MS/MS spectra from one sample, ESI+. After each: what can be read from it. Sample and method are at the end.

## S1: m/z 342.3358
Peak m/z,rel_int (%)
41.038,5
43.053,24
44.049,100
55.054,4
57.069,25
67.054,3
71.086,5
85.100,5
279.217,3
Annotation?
Ion C21H44NO2+, likely [M+H]+ of C21H43NO2; structure open. Estimated probability 0.95. Observed at 6.1 min.
Peak formulas, by exact mass: 41.038 C3H5+ | 43.053 C3H7+ | 44.049 C2H6N+ | 55.054 C4H7+ | 57.069 C4H9+ | 71.086 C5H11+ | 85.100 C6H13+

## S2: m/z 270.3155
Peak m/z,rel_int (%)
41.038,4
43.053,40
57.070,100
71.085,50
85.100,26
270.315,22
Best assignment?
Composition C18H40N+; not identified further. Likely class: Organonitrogen compounds. Estimated probability 1.00. Observed at 6.1 min.
Peak formulas, by exact mass: 43.053 C3H7+ | 57.070 C4H9+ | 71.085 C5H11+ | 85.100 C6H13+ | 270.315 C18H40N+ precursor

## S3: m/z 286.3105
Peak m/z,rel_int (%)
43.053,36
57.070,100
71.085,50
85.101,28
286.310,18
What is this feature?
Composition C18H40NO+; not identified further. Estimated probability 1.00. Observed at 6.1 min.
Peak formulas, by exact mass: 43.053 C3H7+ | 57.070 C4H9+ | 71.085 C5H11+ | 85.101 C6H13+ | 286.310 C18H40NO+ precursor

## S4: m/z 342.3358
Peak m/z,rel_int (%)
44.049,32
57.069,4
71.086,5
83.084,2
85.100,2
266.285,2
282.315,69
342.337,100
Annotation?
Ion C21H44NO2+, likely [M+H]+ of C21H43NO2; structure open. Estimated probability 0.99. Observed at 6.1 min.
Peak formulas, by exact mass: 44.049 C2H6N+ | 57.069 C4H9+ | 71.086 C5H11+ | 282.315 C19H40N+ | 342.337 C21H44NO2+ precursor
Chance of each structure for C21H43NO2 [M+H]+: 3-(octadecylamino)propanoic acid, CCCCCCCCCCCCCCCCCCNCCC(=O)O, p=0.41 | none of these, p=0.59

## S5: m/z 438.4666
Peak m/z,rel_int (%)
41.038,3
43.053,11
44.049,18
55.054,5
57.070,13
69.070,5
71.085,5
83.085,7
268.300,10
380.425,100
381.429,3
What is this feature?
Composition C29H60NO+; not identified further. Estimated probability 0.99. Observed at 6.1 min.
Peak formulas, by exact mass: 43.053 C3H7+ | 44.049 C2H6N+ | 55.054 C4H7+ | 57.070 C4H9+ | 69.070 C5H9+ | 71.085 C5H11+ | 83.085 C6H11+ | 268.300 C18H38N+ | 380.425 C26H54N+

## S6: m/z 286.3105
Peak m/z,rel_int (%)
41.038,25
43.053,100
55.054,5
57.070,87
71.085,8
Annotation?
Composition C18H40NO+; not identified further. Estimated probability 0.93. Observed at 6.1 min.
Peak formulas, by exact mass: 41.038 C3H5+ | 43.053 C3H7+ | 55.054 C4H7+ | 57.070 C4H9+ | 71.085 C5H11+

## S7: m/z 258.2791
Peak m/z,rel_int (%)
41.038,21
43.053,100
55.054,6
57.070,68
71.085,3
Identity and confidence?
Composition C16H36NO+; not identified further. Estimated probability 0.96. Observed at 6.1 min.
Peak formulas, by exact mass: 41.038 C3H5+ | 43.053 C3H7+ | 55.054 C4H7+ | 57.070 C4H9+

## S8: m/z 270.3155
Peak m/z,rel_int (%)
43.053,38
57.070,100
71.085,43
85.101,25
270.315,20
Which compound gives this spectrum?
Composition C18H40N+; not identified further. Likely class: Organonitrogen compounds. Estimated probability 1.00. Observed at 6.1 min.
Peak formulas, by exact mass: 43.053 C3H7+ | 57.070 C4H9+ | 71.085 C5H11+ | 85.101 C6H13+ | 270.315 C18H40N+ precursor

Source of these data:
Species: Phaeobacter piscinae
Instrument: 6540 Q-TOF LC/MS
Study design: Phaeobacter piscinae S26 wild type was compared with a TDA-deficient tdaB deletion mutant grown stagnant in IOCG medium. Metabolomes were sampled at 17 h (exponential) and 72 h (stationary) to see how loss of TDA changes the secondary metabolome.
Preparation in this study: Cultures grown stagnant in IOCG medium at 25 C in 6-well plates, extracted, analysed by LC-MS/MS on an Agilent 6540 Q-TOF; five biological replicates per group.
This injection: time: 72 h; genome: PRJNA266107; strain: S26; genotype: tdaB deletion mutant
Dataset: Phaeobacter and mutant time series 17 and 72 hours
